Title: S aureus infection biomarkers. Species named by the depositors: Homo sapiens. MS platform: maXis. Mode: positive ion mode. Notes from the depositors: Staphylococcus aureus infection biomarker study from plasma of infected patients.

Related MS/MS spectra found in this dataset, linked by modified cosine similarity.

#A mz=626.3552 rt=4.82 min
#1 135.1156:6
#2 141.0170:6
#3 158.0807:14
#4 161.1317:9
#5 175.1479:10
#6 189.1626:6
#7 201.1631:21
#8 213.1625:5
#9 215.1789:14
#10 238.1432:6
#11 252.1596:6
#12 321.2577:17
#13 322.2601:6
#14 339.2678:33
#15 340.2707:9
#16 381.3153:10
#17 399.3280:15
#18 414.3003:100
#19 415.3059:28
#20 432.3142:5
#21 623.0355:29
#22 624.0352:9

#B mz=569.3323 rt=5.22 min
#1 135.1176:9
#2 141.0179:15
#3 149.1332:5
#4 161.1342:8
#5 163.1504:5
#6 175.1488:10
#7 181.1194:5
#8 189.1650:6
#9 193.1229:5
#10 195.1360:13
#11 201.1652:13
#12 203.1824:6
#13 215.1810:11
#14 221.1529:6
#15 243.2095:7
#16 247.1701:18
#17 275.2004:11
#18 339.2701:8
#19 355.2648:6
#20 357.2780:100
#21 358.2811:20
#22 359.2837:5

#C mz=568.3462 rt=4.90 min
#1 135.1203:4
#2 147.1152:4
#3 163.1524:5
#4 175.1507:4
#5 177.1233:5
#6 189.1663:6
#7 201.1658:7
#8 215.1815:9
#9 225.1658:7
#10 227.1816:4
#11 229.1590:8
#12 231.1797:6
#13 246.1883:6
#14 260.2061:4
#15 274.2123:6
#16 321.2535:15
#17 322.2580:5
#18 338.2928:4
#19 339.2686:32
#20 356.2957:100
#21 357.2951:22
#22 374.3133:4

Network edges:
A vs B: delta m/z 57.0229, +C2H3NO
B vs C: delta m/z 0.9861, +O -HN

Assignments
B: Neutral formula C30H48O10 ([M+H]+); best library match 23-carboxy-7-hydroxy-24-norcholan-3-yl b-D-glucopyranosiduronic acid, SMILES CC(CCC(=O)O)C1CCC2C3C(O)CC4CC(OC5OC(C(=O)O)C(O)C(O)C5O)CCC4(C)C3CCC12C. Could also be CC(CCC(=O)O)C1CCC2C3CCC4CC(OC5OC(C(=O)O)C(O)C(O)C5O)CCC4(C)C3CC(O)C12C.
A: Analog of 23-carboxy-7-hydroxy-24-norcholan-3-yl b-D-glucopyranosiduronic acid (CC(CCC(=O)O)C1CCC2C3C(O)CC4CC(OC5OC(C(=O)O)C(O)C(O)C5O)CCC4(C)C3CCC12C); mass difference +57.0215, +C2H3NO. Likely C32H51NO11, observed as [M+H]+. The scaffold is a hypothesis.
C: C30H50NO9+; most likely C30H49NO9 as [M+H]+. No structure assigned.
